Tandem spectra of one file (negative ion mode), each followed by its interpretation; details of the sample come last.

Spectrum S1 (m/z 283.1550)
57.0347 / 48 [C3H5O-]
59.0136 / 51 [C2H3O2-]
83.0500 / 100 [C5H7O-]
239.1666 / 56
239.2001 / 63
Identity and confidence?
Ion formula C15H23O5-; adduct and structure open. Estimated probability 1.00. Retention time: 7.8 min. CE 30.

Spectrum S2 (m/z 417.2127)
57.8949 / 10
59.0138 / 100 [C2H3O2-]
60.9031 / 10
66.9021 / 12
87.0085 / 12 [C3H3O3-]
97.0660 / 15 [C6H9O-]
111.9213 / 11
113.0612 / 14 [C6H9O2-]
Annotation?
Ion formula C20H33O9-; adduct and structure open. Estimated probability 0.97. Retention time: 7.8 min. CE 30.

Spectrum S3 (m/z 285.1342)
59.0138 / 100 [C2H3O2-]
87.0087 / 34 [C3H3O3-]
121.0293 / 23 [C7H5O2-]
What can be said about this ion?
Ion formula C14H21O6-; adduct and structure open. Estimated probability 0.99. Retention time: 7.9 min. CE 30.

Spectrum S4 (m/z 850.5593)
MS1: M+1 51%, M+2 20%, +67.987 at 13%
114.1132 / 5
134.8978 / 5
265.2172 / 100 [C17H29O2-]
266.2189 / 8
277.2180 / 10 [C18H29O2-]
279.2332 / 28 [C18H31O2-]
280.2384 / 8
289.2173 / 17 [C19H29O2-]
291.2350 / 7
303.2332 / 91 [C20H31O2-]
304.2355 / 10
486.9255 / 5
776.5220 / 33 [C44H75NO8P-]
Best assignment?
PC 17:2_20:4, C45H78NO8P, [M+CH3COO]-; phosphatidylcholine by its class-specific fragments. Retention time: 7.9 min. CE 30.

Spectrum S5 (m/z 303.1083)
59.0140 / 100 [C2H3O2-]
87.0089 / 32 [C3H3O3-]
99.0450 / 27 [C5H7O2-]
Best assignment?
Ion formula C13H19O8-; adduct and structure open. Estimated probability 0.99. Retention time: 7.9 min. CE 30.

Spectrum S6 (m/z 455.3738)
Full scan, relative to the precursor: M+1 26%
59.0139 / 6 [C2H3O2-]
75.0085 / 100 [C2H3O3-]
283.0708 / 5
367.2779 / 4
379.3579 / 54 [C25H47O2-]
380.3636 / 6
411.3846 / 7 [C26H51O3-]
Which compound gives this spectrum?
The ion is best explained as C27H51O5-. Retention time: 7.9 min. CE 30.

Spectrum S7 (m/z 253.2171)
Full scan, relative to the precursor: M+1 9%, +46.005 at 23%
52.9087 / 9
71.1043 / 11
117.0506 / 10
138.1588 / 12
179.1344 / 9
203.8803 / 9
209.1542 / 75 [C13H21O2-]
253.2165 / 100 [C16H29O2- (precursor)]
Which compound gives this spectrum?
Ion formula C16H29O2-; adduct and structure open. Estimated probability 0.95. Retention time: 7.9 min. CE 30.

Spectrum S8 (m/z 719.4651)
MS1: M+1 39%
78.9588 / 2
110.9851 / 10 [CH4O4P-]
167.0114 / 7 [C4H8O5P-]
203.1802 / 4
257.2273 / 21 [C19H29-]
267.2329 / 76 [C17H31O2-]
268.2364 / 5
301.2172 / 100 [C20H29O2-]
302.2206 / 9
361.1320 / 2
435.2516 / 11 [C21H40O7P-]
719.4681 / 7 [C41H68O8P- (precursor)]
Best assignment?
C41H68O8P-; most likely C41H69O8P as [M-H]-. No structure assigned. Class: Glycerophospholipids. Estimated probability 1.00. Retention time: 7.9 min. CE 30.
Possible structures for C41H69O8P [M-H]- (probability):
- CCC=CCC=CCC=CCC=CCC=CCCCC(=O)OC(COC(=O)CCCCCCCC=CCCCCCCC)COP(=O)(O)OC, p=49%
- CCC=CCC=CCC=CCC=CCCCCC(=O)OC(COC(=O)CCCCCCCC=CCC=CCCCCCC)COP(=O)(O)OC, p=3%
- CCC=CCC=CCC=CCC=CCC=CCCCC(=O)OCC(COP(=O)(O)OC)OC(=O)CCCCCCCC=CCCCCCCC (in silico), p=3%
- something else, p=45%

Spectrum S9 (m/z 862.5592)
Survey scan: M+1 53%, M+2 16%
168.0430 / 6 [C4H11NO4P-]
203.1805 / 3
224.0694 / 4 [C7H15NO5P-]
257.2275 / 14 [C19H29-]
277.2173 / 3
279.2330 / 100 [C18H31O2-]
280.2365 / 5
301.2173 / 76 [C20H29O2-]
302.2209 / 4
303.2334 / 3
504.3098 / 8 [C25H47NO7P-]
526.2936 / 3
788.5238 / 25 [C45H75NO8P-]
789.5286 / 3
Identity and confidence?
Fragments are those of a phosphatidylcholine. Mass fits PC 18:2_20:5, C46H78NO8P, as [M+CH3COO]-. Retention time: 8.0 min. CE 30.

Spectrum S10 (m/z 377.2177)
59.0140 / 100 [C2H3O2-]
113.0607 / 41 [C6H9O2-]
314.9927 / 34
370.0143 / 33
What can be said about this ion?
Ion formula C18H33O8-; adduct and structure open. Estimated probability 0.95. Retention time: 8.0 min. CE 30.

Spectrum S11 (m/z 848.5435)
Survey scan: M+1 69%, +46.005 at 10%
279.2334 / 86 [C18H31O2-]
301.2169 / 100 [C20H29O2-]
504.3105 / 14 [C25H47NO7P-]
788.5229 / 35 [C45H75NO8P-]
Annotation?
C47H79NO10P-; most likely C46H78NO8P as [M+HCOO]-. No structure assigned. Class: Glycerophospholipids. Estimated probability 0.98. Retention time: 8.0 min. CE 30.

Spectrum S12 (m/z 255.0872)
57.0343 / 78 [C3H5O-]
87.0082 / 100 [C3H3O3-]
89.9742 / 79
99.0456 / 78 [C5H7O2-]
202.8669 / 79
Annotation?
Ion formula C12H15O6-; adduct and structure open. Estimated probability 0.96. Retention time: 8.1 min. CE 30.

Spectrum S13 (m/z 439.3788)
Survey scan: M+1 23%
59.0139 / 100 [C2H3O2-]
379.3547 / 21
393.8951 / 22
397.3698 / 83 [C25H49O3-]
439.3769 / 56 [C27H51O4- (precursor)]
Annotation?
Ion formula C27H51O4-; adduct and structure open. Class: Fatty Acyls. Estimated probability 1.00. Retention time: 8.1 min. CE 30.

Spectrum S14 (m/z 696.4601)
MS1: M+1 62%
78.0153 / 18
144.1695 / 18
239.2029 / 50
249.1864 / 35 [C16H25O2-]
267.2335 / 20 [C17H31O2-]
277.2180 / 100 [C18H29O2-]
572.3730 / 18 [C30H55NO7P-]
Identity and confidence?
Best ion formula, uncertain: C38H67NO8P-. Retention time: 8.1 min. CE 30.

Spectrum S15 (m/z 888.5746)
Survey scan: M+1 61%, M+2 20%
168.0435 / 4
224.0702 / 3
303.2329 / 100 [C20H31O2-]
304.2359 / 6
528.3079 / 5
814.5365 / 11
Identity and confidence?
Head-group and chain ions give phosphatidylcholine: PC 20:4_20:4, C48H80NO8P, [M+CH3COO]-. Retention time: 8.1 min. CE 30.

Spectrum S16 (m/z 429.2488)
59.0139 / 100 [C2H3O2-]
87.0088 / 26 [C3H3O3-]
97.0656 / 25 [C6H9O-]
115.0498 / 19
Best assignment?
Ion formula C22H37O8-; adduct and structure open. Estimated probability 0.90. Retention time: 8.1 min. CE 30.

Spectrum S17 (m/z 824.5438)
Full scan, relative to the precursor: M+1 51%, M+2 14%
168.0431 / 6 [C4H11NO4P-]
203.1804 / 3
224.0692 / 5 [C7H15NO5P-]
241.2173 / 60 [C15H29O2-]
242.2204 / 2
257.2274 / 18 [C19H29-]
267.2329 / 11 [C17H31O2-]
275.2015 / 25 [C18H27O2-]
301.2173 / 100 [C20H29O2-]
302.2206 / 5
448.2838 / 2
466.2937 / 12 [C22H45NO7P-]
750.5079 / 36 [C42H73NO8P-]
751.5096 / 4
What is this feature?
Head-group and chain ions give phosphatidylcholine: PC 15:0_20:5, C43H76NO8P, [M+CH3COO]-. Retention time: 8.1 min. CE 30.

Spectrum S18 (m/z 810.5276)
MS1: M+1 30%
234.1174 / 28
241.2179 / 55 [C15H29O2-]
301.2185 / 100
750.5031 / 36
762.6431 / 22
Identity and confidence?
Best ion formula, uncertain: C44H77NO10P-. Retention time: 8.1 min. CE 30.

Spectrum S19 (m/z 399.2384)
59.0139 / 100 [C2H3O2-]
195.7834 / 30
312.2719 / 28
What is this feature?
Ion formula C21H35O7-; adduct and structure open. Estimated probability 0.93. Retention time: 8.1 min. CE 30.

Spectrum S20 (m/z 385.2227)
59.0139 / 100 [C2H3O2-]
72.9944 / 26
113.0609 / 43 [C6H9O2-]
213.1508 / 41
Annotation?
Ion formula C20H33O7-; adduct and structure open. Estimated probability 0.90. Retention time: 8.1 min. CE 30.

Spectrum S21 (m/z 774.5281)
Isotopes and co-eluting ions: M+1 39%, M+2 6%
165.8460 / 3
181.8958 / 4
211.1706 / 12 [C13H23O2-]
225.1855 / 33 [C14H25O2-]
239.2020 / 42 [C15H27O2-]
251.2019 / 15 [C16H27O2-]
253.2172 / 100 [C16H29O2-]
267.2330 / 94 [C17H31O2-]
281.2490 / 13 [C18H33O2-]
450.2616 / 5 [C21H41NO7P-]
485.2394 / 3
700.4908 / 49 [C38H71NO8P-]
701.4935 / 6
Best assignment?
PC 31:2, C39H74NO8P, [M+CH3COO]-; phosphatidylcholine by its class-specific fragments. Sum composition; the individual chains are not resolved. Retention time: 8.1 min. CE 30.

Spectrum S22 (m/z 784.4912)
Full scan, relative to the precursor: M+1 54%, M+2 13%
140.0129 / 10
196.0385 / 8 [C5H11NO5P-]
257.2289 / 12
259.2434 / 8 [C19H31-]
292.1230 / 4
301.2179 / 59 [C20H29O2-]
303.2332 / 100 [C20H31O2-]
304.2381 / 4
498.2610 / 5
665.6428 / 3
672.4809 / 3
689.0435 / 3
Which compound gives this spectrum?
Head-group and chain ions give phosphatidylethanolamine: PE 20:4_20:5, C45H72NO8P, [M-H]-. Retention time: 8.2 min. CE 30.

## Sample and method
Organism: Caenorhabditis elegans
Mass spectrometer: Thermo Orbitrap ID-X Tribrid
Time: day 1 adult
Material: whole worms (day 1 adults)
Method: negative mode lipidomics, C18
Medium: NGM plates with OP50, 51 mM NaCl
Genotype: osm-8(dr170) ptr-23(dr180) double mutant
This injection: sample source: C.Elegans tissue
Title: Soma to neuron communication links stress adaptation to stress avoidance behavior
